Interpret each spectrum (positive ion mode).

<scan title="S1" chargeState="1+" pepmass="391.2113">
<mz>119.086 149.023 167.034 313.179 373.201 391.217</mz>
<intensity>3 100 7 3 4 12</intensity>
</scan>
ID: Ion formula C22H31O6+; adduct and structure open. (p = 1.00). RT = 554 s.
Peak formulas, by exact mass: 149.023 C8H5O3+; 167.034 C8H7O4+

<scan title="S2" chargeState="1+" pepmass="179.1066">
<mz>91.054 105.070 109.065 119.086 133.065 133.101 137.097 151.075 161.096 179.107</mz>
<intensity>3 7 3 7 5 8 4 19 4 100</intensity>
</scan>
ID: Ion formula C11H15O2+; adduct and structure open. (p = 1.00). RT = 553 s.
Peak formulas, by exact mass: 91.054 C7H7+ loss of C4H8O2; 105.070 C8H9+ loss of C3H6O2; 109.065 C7H9O+ loss of C4H6O; 119.086 C9H11+ loss of C2H4O2; 133.065 C9H9O+ loss of C2H6O; 133.101 C10H13+ loss of CH2O2; 137.097 C9H13O+ loss of C2H2O; 151.075 C9H11O2+ loss of C2H4; 161.096 C11H13O+ loss of H2O; 179.107 precursor

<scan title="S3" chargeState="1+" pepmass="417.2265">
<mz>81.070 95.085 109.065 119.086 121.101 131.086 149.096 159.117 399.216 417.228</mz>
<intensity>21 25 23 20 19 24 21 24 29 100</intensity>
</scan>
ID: Best ion formula, uncertain: C24H33O6+. (p = 0.81). RT = 555 s.
Peak formulas, by exact mass: 81.070 C6H9+; 95.085 C7H11+; 109.065 C7H9O+; 119.086 C9H11+; 121.101 C9H13+; 131.086 C10H11+; 149.096 C10H13O+; 159.117 C12H15+; 399.216 C24H31O5+ loss of H2O; 417.228 precursor

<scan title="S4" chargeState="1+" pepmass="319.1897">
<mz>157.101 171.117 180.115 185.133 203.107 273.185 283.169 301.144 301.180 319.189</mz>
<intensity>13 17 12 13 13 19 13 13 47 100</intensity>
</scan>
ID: Ion formula C19H27O4+; adduct and structure open. (p = 1.00). RT = 550 s.
Peak formulas, by exact mass: 157.101 C12H13+; 171.117 C13H15+; 180.115 C11H16O2+•; 185.133 C14H17+; 203.107 C13H15O2+; 273.185 C18H25O2+ loss of CH2O2; 283.169 C19H23O2+ loss of 2 H2O; 301.180 C19H25O3+ loss of H2O; 319.189 precursor

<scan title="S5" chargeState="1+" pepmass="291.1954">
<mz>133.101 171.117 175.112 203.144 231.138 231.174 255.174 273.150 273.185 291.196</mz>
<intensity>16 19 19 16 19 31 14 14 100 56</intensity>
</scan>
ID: Likely formula C18H26O3 ([M+H]+, ion C18H27O3+). (p = 0.96). RT = 551 s.
Peak formulas, by exact mass: 133.101 C10H13+; 171.117 C13H15+; 175.112 C12H15O+; 203.144 C14H19O+ loss of C4H8O2; 231.138 C15H19O2+ loss of C3H8O; 231.174 C16H23O+ loss of C2H4O2; 255.174 C18H23O+ loss of 2 H2O; 273.185 C18H25O2+ loss of H2O; 291.196 precursor

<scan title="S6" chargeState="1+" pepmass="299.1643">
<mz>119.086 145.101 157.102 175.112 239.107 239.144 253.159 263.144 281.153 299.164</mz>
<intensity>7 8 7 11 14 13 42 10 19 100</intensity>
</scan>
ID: Ion formula C19H23O3+; adduct and structure open. (p = 1.00). RT = 556 s.
Peak formulas, by exact mass: 119.086 C9H11+; 145.101 C11H13+; 157.102 C12H13+; 175.112 C12H15O+; 239.107 C16H15O2+ loss of C3H8O; 239.144 C17H19O+ loss of C2H4O2; 253.159 C18H21O+ loss of CH2O2; 263.144 C19H19O+ loss of 2 H2O; 281.153 C19H21O2+ loss of H2O; 299.164 precursor

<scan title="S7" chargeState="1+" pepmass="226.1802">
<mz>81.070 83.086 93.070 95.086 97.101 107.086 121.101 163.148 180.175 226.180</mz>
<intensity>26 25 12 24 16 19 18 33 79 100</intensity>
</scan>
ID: Level 3: related to the [M+H-H2O]+ ion of Brassylic acid, O=C(O)CCCCCCCCCCCC(=O)O, with +HN -O (-0.9840 Da). That gives C13H24NO2+. Probably O replaced by NH (such as acid to amide); the site is not known. The formula is firmer than the structure. RT = 549 s.
Peak formulas, by exact mass: 81.070 C6H9+; 83.086 C6H11+; 93.070 C7H9+; 95.086 C7H11+; 97.101 C7H13+; 107.086 C8H11+; 121.101 C9H13+; 163.148 C12H19+ loss of CH5NO2; 180.175 C12H22N+ loss of CH2O2; 226.180 precursor

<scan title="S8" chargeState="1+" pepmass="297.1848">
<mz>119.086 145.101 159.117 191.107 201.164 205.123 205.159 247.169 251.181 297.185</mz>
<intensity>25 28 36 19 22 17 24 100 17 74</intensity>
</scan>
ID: Ion formula C20H25O2+; adduct and structure open. (p = 1.00). RT = 549 s.
Peak formulas, by exact mass: 119.086 C9H11+; 145.101 C11H13+; 159.117 C12H15+; 191.107 C12H15O2+; 201.164 C15H21+ loss of C5H4O2; 205.123 C13H17O2+ loss of C7H8; 205.159 C14H21O+ loss of C6H4O; 247.169 C16H23O2+ loss of C4H2; 297.185 precursor

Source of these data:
Source given for the study: environmental samples
MS platform: Q Exactive
This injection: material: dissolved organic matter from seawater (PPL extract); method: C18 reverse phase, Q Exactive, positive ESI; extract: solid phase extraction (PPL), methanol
Title: Lab ETNP 2017 and 2018
Keywords: DOM, marine metabolomes
Repository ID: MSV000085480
